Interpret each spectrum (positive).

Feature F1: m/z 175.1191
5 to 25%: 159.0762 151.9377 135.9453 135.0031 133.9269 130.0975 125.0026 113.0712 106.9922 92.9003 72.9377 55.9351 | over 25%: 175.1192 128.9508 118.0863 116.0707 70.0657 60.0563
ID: Composition C6H15N4O2+; not identified further. Class: Carboxylic acids and derivatives. May be an in-source fragment. Estimated probability 1.00. Elutes at 0.7 min.
Annotated peaks: 70.0657 C4H8N+; 113.0712 C5H9N2O+ (CH6N2O lost); 116.0707 C5H10NO2+ (CH5N3 lost); 118.0863 C5H12NO2+ (CH3N3 lost); 130.0975 C5H12N3O+ (CH3NO lost); 175.1192 C6H15N4O2+ (precursor)

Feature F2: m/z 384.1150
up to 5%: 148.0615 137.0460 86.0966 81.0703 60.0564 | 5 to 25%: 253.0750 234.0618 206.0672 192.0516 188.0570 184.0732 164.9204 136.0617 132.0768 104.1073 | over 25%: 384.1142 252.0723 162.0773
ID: Level 3: C14H17N5O8 | [M+H]+ | S-N6-succinyladenosine or isomer | O=C(O)CC(Nc1ncnc2c1ncn2C1OC(CO)C(O)C1O)C(=O)O. Class: Nucleosides, nucleotides, and analogues / Purine nucleosides. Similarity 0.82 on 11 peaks. Elutes at 0.7 min.
Annotated peaks: 188.0570 C8H6N5O+; 384.1142 C14H18N5O8+ (precursor)

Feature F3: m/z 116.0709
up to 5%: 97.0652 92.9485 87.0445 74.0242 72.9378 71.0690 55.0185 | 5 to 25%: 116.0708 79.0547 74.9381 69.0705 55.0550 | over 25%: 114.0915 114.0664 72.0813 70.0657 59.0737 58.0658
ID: Composition C5H10NO2+; not identified further. May be an in-source fragment. Estimated probability 0.99. Elutes at 0.8 min.
Annotated peaks: 55.0185 C3H3O+ (C2H7NO lost); 55.0550 C4H7+ (CH3NO2 lost); 58.0658 C3H8N+ (C2H2O2 lost); 70.0657 C4H8N+ (CH2O2 lost); 72.0813 C4H10N+ (CO2 lost); 87.0445 C4H7O2+ (CH3N lost); 116.0708 C5H10NO2+ (precursor)

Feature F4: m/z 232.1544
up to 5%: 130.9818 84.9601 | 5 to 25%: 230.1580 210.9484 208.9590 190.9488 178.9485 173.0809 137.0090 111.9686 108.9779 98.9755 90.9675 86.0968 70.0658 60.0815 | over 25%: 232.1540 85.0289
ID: [M+H]+ of CAR 4:0, C11H21NO4 (rule-based lipid annotation). Elutes at 0.8 min.
Annotated peaks: 60.0815 C3H10N+; 70.0658 C4H8N+; 85.0289 C4H5O2+; 86.0968 C5H12N+; 173.0809 C8H13O4+ (C3H9N lost); 232.1540 C11H22NO4+ (precursor)

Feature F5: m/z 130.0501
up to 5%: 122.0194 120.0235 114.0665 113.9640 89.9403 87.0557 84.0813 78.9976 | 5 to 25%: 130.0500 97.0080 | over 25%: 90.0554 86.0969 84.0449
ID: Composition C5H8NO3+; not identified further. Estimated probability 0.94. Elutes at 0.8 min.
Annotated peaks: 84.0449 C4H6NO+ (CH2O2 lost); 130.0500 C5H8NO3+ (precursor)
Ranked candidates for C5H7NO3 [M+H]+: Pyroglutamic acid, O=C1CCC(C(=O)O)N1 0.13; other 0.87

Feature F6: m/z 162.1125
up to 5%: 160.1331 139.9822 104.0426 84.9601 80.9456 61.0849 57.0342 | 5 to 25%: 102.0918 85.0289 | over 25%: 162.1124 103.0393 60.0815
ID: [M+H]+, C7H15NO3, C[N+](C)(C)CC(O)CC(=O)[O-], Carnitine [level 2]. Compound class: Organonitrogen compounds. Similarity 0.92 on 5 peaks. Elutes at 0.8 min.
Annotated peaks: 57.0342 C3H5O+; 60.0815 C3H10N+ protonated trimethylamine; 85.0289 C4H5O2+ acylcarnitine marker; 102.0918 C5H12NO+ (C2H4O2 lost); 103.0393 C4H7O3+ (C3H9N lost); 162.1124 C7H16NO3+ (precursor)

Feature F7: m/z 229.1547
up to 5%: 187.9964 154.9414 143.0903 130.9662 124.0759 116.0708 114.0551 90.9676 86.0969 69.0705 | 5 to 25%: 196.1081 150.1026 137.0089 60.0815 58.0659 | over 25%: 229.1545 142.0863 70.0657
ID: Composition C11H21N2O3+; not identified further. Estimated probability 0.99. Elutes at 0.8 min.
Annotated peaks: 58.0659 C3H8N+; 60.0815 C3H10N+; 69.0705 C5H9+; 70.0657 C4H8N+; 86.0969 C5H12N+; 114.0551 C5H8NO2+; 116.0708 C5H10NO2+; 124.0759 C7H10NO+; 142.0863 C7H12NO2+ (C4H9NO lost); 229.1545 C11H21N2O3+ (precursor)
Ranked candidates for C11H20N2O3 [M]+: Tmap, CC(C(=O)N1CCCC1C(=O)[O-])[N+](C)(C)C 0.30; other 0.70

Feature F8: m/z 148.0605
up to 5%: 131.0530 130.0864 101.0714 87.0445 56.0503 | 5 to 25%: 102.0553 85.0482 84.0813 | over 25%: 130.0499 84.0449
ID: Level 2: glutamic acid | C5H9NO4 | [M+H]+ | NC(CCC(=O)O)C(=O)O. Class: Organic acids and derivatives / Carboxylic acids and derivatives. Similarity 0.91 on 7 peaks. Elutes at 0.8 min.
Annotated peaks: 56.0503 C3H6N+ (C2H4O4 lost); 84.0449 C4H6NO+ (CH2O2 + H2O lost); 102.0553 C4H8NO2+ (CH2O2 lost); 130.0499 C5H8NO3+ (H2O lost)

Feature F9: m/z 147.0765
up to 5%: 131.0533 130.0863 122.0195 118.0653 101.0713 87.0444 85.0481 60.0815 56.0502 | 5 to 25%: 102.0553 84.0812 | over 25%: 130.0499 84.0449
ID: Neutral formula C5H10N2O3 ([M+H]+); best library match Glutamine, SMILES N=C(O)CCC(N)C(=O)O. No standard was run, so an isomer is possible. (Organic acids and derivatives > Carboxylic acids and derivatives). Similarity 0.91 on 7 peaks. Elutes at 0.8 min.
Annotated peaks: 56.0502 C3H6N+ (C2H5NO3 lost); 84.0449 C4H6NO+ (CH5NO2 lost); 101.0713 C4H9N2O+ (CH2O2 lost); 102.0553 C4H8NO2+ (CH3NO lost); 130.0499 C5H8NO3+ (NH3 lost)

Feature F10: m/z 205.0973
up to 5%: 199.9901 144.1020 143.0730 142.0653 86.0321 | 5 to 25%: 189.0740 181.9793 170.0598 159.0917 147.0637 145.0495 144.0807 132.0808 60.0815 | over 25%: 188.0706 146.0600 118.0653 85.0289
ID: Level 3: C11H12N2O2 | [M+H]+ | Tryptophan or isomer | NC(Cc1c[nH]c2ccccc12)C(=O)O Alternative with the same formula: O=C(O)CNCc1c[nH]c2ccccc12. (Organoheterocyclic compounds > Indoles and derivatives). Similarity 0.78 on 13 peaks. Elutes at 0.9 min.
Annotated peaks: 118.0653 C8H8N+ (C3H5NO2 lost); 132.0808 C9H10N+ (C2H3NO2 lost); 142.0653 C10H8N+ (CH5NO2 lost); 144.0807 C10H10N+ (CH3NO2 lost); 146.0600 C9H8NO+ (C2H5NO lost); 159.0917 C10H11N2+ (CH2O2 lost); 170.0598 C11H8NO+ (H2O + NH3 lost); 188.0706 C11H10NO2+ (NH3 lost)

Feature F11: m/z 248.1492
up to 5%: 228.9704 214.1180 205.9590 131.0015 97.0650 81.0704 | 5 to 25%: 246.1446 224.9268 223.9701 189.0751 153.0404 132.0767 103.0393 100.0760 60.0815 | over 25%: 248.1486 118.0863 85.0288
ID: acylcarnitine; CAR 4:0;O; C11H21NO5; [M+H]+. Elutes at 1.0 min.
Annotated peaks: 60.0815 C3H10N+; 81.0704 C6H9+; 85.0288 C4H5O2+; 97.0650 C6H9O+; 100.0760 C5H10NO+; 103.0393 C4H7O3+; 118.0863 C5H12NO2+; 248.1486 C11H22NO5+ (precursor)

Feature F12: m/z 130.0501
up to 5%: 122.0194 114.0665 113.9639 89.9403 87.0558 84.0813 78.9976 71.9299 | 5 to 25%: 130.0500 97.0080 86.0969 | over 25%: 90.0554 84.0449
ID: Composition C5H8NO3+; not identified further. Estimated probability 0.94. Elutes at 1.0 min.
Annotated peaks: 84.0449 C4H6NO+ (CH2O2 lost); 130.0500 C5H8NO3+ (precursor)
Ranked candidates for C5H7NO3 [M+H]+: Pyroglutamic acid, O=C1CCC(C(=O)O)N1 0.13; other 0.87

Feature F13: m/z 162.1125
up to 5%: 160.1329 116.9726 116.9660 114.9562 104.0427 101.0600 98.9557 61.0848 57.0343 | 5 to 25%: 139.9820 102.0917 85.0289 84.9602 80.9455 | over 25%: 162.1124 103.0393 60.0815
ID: C7H15NO3, seen as [M+H]+. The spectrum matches Carnitine, C[N+](C)(C)CC(O)CC(=O)[O-] (MSI level 2). Compound class: Organic nitrogen compounds > Organonitrogen compounds. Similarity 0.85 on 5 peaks. Elutes at 1.0 min.
Annotated peaks: 57.0343 C3H5O+; 60.0815 C3H10N+ protonated trimethylamine; 85.0289 C4H5O2+ acylcarnitine marker; 102.0917 C5H12NO+ (C2H4O2 lost); 103.0393 C4H7O3+ (C3H9N lost); 162.1124 C7H16NO3+ (precursor)

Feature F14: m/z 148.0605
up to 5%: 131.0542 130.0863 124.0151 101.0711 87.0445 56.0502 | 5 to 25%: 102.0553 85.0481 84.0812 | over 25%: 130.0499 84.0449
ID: Putatively glutamic acid (C5H9NO4, [M+H]+): NC(CCC(=O)O)C(=O)O. (Organic acids and derivatives > Carboxylic acids and derivatives). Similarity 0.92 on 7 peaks. Elutes at 1.0 min.
Annotated peaks: 56.0502 C3H6N+ (C2H4O4 lost); 84.0449 C4H6NO+ (CH2O2 + H2O lost); 102.0553 C4H8NO2+ (CH2O2 lost); 130.0499 C5H8NO3+ (H2O lost)

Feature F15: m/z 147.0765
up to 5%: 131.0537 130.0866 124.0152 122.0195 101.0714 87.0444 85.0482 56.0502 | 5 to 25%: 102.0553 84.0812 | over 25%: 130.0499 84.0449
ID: Level 2: Glutamine | C5H10N2O3 | [M+H]+ | N=C(O)CCC(N)C(=O)O. Belongs to Organic acids and derivatives / Carboxylic acids and derivatives. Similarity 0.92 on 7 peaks. Elutes at 1.0 min.
Annotated peaks: 56.0502 C3H6N+ (C2H5NO3 lost); 84.0449 C4H6NO+ (CH5NO2 lost); 101.0714 C4H9N2O+ (CH2O2 lost); 102.0553 C4H8NO2+ (CH3NO lost); 130.0499 C5H8NO3+ (NH3 lost)

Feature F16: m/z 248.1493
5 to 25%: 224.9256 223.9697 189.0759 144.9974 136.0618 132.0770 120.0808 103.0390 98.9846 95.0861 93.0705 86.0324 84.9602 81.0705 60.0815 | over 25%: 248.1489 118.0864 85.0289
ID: Level 3: CAR 4:0;O | C11H21NO5 | [M+H]+. Elutes at 1.1 min.
Annotated peaks: 60.0815 C3H10N+; 81.0705 C6H9+; 85.0289 C4H5O2+; 93.0705 C7H9+; 95.0861 C7H11+; 103.0390 C4H7O3+; 118.0864 C5H12NO2+; 120.0808 C8H10N+; 136.0618 C4H10NO4+; 189.0759 C8H13O5+ (C3H9N lost); 248.1489 C11H22NO5+ (precursor)

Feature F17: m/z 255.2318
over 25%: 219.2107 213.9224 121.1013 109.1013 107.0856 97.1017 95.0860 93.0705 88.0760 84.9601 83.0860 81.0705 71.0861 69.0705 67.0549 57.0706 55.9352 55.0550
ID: Composition C16H31O2+; not identified further. Class: Fatty Acyls. Estimated probability 1.00. Elutes at 1.2 min.
Annotated peaks: 55.0550 C4H7+; 57.0706 C4H9+; 67.0549 C5H7+; 69.0705 C5H9+; 71.0861 C5H11+; 81.0705 C6H9+; 83.0860 C6H11+; 93.0705 C7H9+; 95.0860 C7H11+; 97.1017 C7H13+; 107.0856 C8H11+; 109.1013 C8H13+; 121.1013 C9H13+; 219.2107 C16H27+ (2 H2O lost)

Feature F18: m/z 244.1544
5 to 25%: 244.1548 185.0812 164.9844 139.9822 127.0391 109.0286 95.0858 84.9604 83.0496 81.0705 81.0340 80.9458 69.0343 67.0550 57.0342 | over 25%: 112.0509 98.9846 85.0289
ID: acylcarnitine; CAR 5:1; C12H21NO4; [M+H]+. Elutes at 1.2 min.
Annotated peaks: 57.0342 C3H5O+; 67.0550 C5H7+; 69.0343 C4H5O+; 81.0340 C5H5O+; 81.0705 C6H9+; 83.0496 C5H7O+; 85.0289 C4H5O2+; 95.0858 C7H11+; 109.0286 C6H5O2+; 127.0391 C6H7O3+; 185.0812 C9H13O4+ (C3H9N lost); 244.1548 C12H22NO4+ (precursor)

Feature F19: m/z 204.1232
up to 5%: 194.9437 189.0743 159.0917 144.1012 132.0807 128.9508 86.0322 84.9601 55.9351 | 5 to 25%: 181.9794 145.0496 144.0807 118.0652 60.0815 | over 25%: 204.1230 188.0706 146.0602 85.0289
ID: Composition C9H18NO4+; not identified further. Estimated probability 0.99. Elutes at 1.3 min.
Annotated peaks: 60.0815 C3H10N+; 85.0289 C4H5O2+; 118.0652 C8H8N+ (CH10O4 lost); 145.0496 C6H9O4+ (C3H9N lost); 204.1230 C9H18NO4+ (precursor)

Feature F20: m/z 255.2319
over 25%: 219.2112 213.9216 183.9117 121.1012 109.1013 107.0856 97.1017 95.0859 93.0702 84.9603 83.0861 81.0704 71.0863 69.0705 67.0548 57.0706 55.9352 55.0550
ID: Composition C16H31O2+; not identified further. Estimated probability 1.00. Elutes at 1.4 min.
Annotated peaks: 55.0550 C4H7+; 57.0706 C4H9+; 67.0548 C5H7+; 69.0705 C5H9+; 71.0863 C5H11+; 81.0704 C6H9+; 83.0861 C6H11+; 93.0702 C7H9+; 95.0859 C7H11+; 97.1017 C7H13+; 107.0856 C8H11+; 109.1013 C8H13+; 121.1012 C9H13+; 219.2112 C16H27+ (2 H2O lost)

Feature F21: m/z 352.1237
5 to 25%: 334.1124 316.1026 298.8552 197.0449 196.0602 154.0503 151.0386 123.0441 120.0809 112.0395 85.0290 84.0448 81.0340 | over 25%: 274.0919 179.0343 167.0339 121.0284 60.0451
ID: Level 3: related to the [M+H]+ ion of Aceneuramic acid, CC(=O)NC(C(O)CC(=O)C(=O)O)C(O)C(O)C(O)CO, with +C2H2O (+42.0106 Da). (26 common, 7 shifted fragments) Likely C13H21NO10, observed as [M+H]+. The formula is firmer than the structure. Elutes at 1.4 min.
Annotated peaks: 60.0451 C2H6NO+; 81.0340 C5H5O+; 84.0448 C4H6NO+; 85.0290 C4H5O2+; 112.0395 C5H6NO2+; 121.0284 C7H5O2+; 123.0441 C7H7O2+; 151.0386 C8H7O3+; 154.0503 C7H8NO3+; 167.0339 C8H7O4+; 179.0343 C9H7O4+; 274.0919 C11H16NO7+ (C2H6O3 lost); 316.1026 C13H18NO8+ (2 H2O lost)

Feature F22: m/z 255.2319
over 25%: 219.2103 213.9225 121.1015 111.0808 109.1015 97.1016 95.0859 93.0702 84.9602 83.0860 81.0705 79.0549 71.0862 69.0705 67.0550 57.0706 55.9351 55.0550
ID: Composition C16H31O2+; not identified further. Class: Fatty Acyls. Estimated probability 1.00. Elutes at 1.5 min.
Annotated peaks: 55.0550 C4H7+; 57.0706 C4H9+; 67.0550 C5H7+; 69.0705 C5H9+; 71.0862 C5H11+; 79.0549 C6H7+; 81.0705 C6H9+; 83.0860 C6H11+; 93.0702 C7H9+; 95.0859 C7H11+; 97.1016 C7H13+; 109.1015 C8H13+; 111.0808 C7H11O+; 121.1015 C9H13+; 219.2103 C16H27+ (2 H2O lost)

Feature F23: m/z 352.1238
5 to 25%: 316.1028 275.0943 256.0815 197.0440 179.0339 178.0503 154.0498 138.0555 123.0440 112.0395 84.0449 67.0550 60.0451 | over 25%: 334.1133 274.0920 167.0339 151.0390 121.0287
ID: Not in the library, but it fragments like Aceneuramic acid (CC(=O)NC(C(O)CC(=O)C(=O)O)C(O)C(O)C(O)CO) offset by +42.0106 = +C2H2O. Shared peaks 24, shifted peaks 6. Ion C13H22NO10+, neutral C13H21NO10. The formula is firmer than the structure. Elutes at 1.6 min.
Annotated peaks: 60.0451 C2H6NO+; 67.0550 C5H7+; 84.0449 C4H6NO+; 112.0395 C5H6NO2+; 121.0287 C7H5O2+; 123.0440 C7H7O2+; 138.0555 C7H8NO2+; 151.0390 C8H7O3+; 154.0498 C7H8NO3+; 167.0339 C8H7O4+; 178.0503 C9H8NO3+; 179.0339 C9H7O4+; 256.0815 C11H14NO6+ (C2H8O4 lost); 274.0920 C11H16NO7+ (C2H6O3 lost); 316.1028 C13H18NO8+ (2 H2O lost); 334.1133 C13H20NO9+ (H2O lost)

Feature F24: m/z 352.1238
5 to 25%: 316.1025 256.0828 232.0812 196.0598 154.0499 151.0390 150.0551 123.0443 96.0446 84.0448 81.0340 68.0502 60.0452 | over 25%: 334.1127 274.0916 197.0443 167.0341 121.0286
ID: Level 3: related to the [M+H]+ ion of Aceneuramic acid, CC(=O)NC(C(O)CC(=O)C(=O)O)C(O)C(O)C(O)CO, with +C2H2O (+42.0106 Da). 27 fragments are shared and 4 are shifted. Ion C13H22NO10+, neutral C13H21NO10. The link is tentative. Elutes at 1.8 min.
Annotated peaks: 60.0452 C2H6NO+; 68.0502 C4H6N+; 81.0340 C5H5O+; 84.0448 C4H6NO+; 96.0446 C5H6NO+; 121.0286 C7H5O2+; 123.0443 C7H7O2+; 150.0551 C8H8NO2+; 151.0390 C8H7O3+; 154.0499 C7H8NO3+; 167.0341 C8H7O4+; 232.0812 C9H14NO6+; 256.0828 C11H14NO6+ (C2H8O4 lost); 274.0916 C11H16NO7+ (C2H6O3 lost); 316.1025 C13H18NO8+ (2 H2O lost); 334.1127 C13H20NO9+ (H2O lost)

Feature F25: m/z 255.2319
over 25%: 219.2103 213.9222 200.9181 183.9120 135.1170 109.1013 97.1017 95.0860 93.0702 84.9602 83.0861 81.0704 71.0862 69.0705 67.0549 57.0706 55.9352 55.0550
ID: Composition C16H31O2+; not identified further. Estimated probability 1.00. Elutes at 1.9 min.
Annotated peaks: 55.0550 C4H7+; 57.0706 C4H9+; 67.0549 C5H7+; 69.0705 C5H9+; 71.0862 C5H11+; 81.0704 C6H9+; 83.0861 C6H11+; 93.0702 C7H9+; 95.0860 C7H11+; 97.1017 C7H13+; 109.1013 C8H13+; 135.1170 C10H15+; 219.2103 C16H27+ (2 H2O lost)

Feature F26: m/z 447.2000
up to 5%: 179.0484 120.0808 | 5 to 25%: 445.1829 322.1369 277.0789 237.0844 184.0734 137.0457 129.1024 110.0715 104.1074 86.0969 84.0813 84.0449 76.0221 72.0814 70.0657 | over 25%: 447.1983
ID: C26H25F2N4O+ fits the precursor and fragments; [M+H]+ of C26H24F2N4O. Structure not assigned. Elutes at 2.2 min.
Annotated peaks: 70.0657 C4H8N+; 72.0814 C4H10N+; 84.0449 C4H6NO+; 84.0813 C5H10N+; 86.0969 C5H12N+; 104.1074 C5H14NO+; 110.0715 C5H8N3+; 120.0808 C8H10N+; 129.1024 C6H13N2O+; 137.0457 C5H5N4O+; 237.0844 C12H11F2N2O+; 277.0789 C17H10FN2O+; 322.1369 C19H17FN3O+; 447.1983 C26H25F2N4O+ (precursor)

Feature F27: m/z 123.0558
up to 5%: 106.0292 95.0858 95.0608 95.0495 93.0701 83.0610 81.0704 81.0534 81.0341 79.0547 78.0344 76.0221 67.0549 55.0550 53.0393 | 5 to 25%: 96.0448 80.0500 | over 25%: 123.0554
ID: Formula C6H6N2O, ion [M+H]+. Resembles Nicotinamide (NC(=O)c1cccnc1) but not peak for peak; possibly an isomer. Could also be Isonicotinamide (NC(=O)c1ccncc1). Class: Organoheterocyclic compounds > Pyridines and derivatives. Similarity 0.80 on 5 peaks. Elutes at 2.3 min.
Annotated peaks: 53.0393 C4H5+ (C2H2N2O lost); 78.0344 C5H4N+ (CH3NO lost); 80.0500 C5H6N+ (HNCO lost); 95.0608 C5H7N2+ (CO lost); 96.0448 C5H6NO+ (HCN lost); 106.0292 C6H4NO+ (NH3 lost); 123.0554 C6H7N2O+ (precursor)

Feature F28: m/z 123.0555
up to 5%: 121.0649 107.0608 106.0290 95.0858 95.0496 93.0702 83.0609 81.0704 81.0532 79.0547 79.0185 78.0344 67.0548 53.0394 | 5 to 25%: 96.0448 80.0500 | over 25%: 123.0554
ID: Level 3: C6H6N2O | [M+H]+ | Nicotinamide or isomer | c1(C(N)=O)cccnc1 Ambiguous: Isonicotinamide (NC(=O)c1ccncc1) fits too. Belongs to Organoheterocyclic compounds / Pyridines and derivatives. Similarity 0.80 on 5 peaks. Elutes at 2.5 min.
Annotated peaks: 53.0394 C4H5+ (C2H2N2O lost); 78.0344 C5H4N+ (CH3NO lost); 80.0500 C5H6N+ (HNCO lost); 96.0448 C5H6NO+ (HCN lost); 106.0290 C6H4NO+ (NH3 lost); 123.0554 C6H7N2O+ (precursor)

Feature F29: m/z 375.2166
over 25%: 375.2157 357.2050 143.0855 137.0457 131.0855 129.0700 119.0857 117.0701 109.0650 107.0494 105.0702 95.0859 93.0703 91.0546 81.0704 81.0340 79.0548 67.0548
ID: Composition C22H31O5+; not identified further. Estimated probability 0.99. Elutes at 2.5 min.
Annotated peaks: 67.0548 C5H7+; 79.0548 C6H7+; 81.0340 C5H5O+; 81.0704 C6H9+; 91.0546 C7H7+; 93.0703 C7H9+; 95.0859 C7H11+; 105.0702 C8H9+; 107.0494 C7H7O+; 109.0650 C7H9O+; 117.0701 C9H9+; 119.0857 C9H11+; 129.0700 C10H9+; 131.0855 C10H11+; 137.0457 C4H9O5+; 143.0855 C11H11+; 375.2157 C22H31O5+ (precursor)

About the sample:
Organism or sample type: Mus musculus
Instrument: Q Exactive
Extract: methanol-water (1:1)
Material: heart slices
Method: C8 column, positive mode, Q Exactive
Latitude and longitude as deposited: 35.19 N, 97.44 W
Dataset: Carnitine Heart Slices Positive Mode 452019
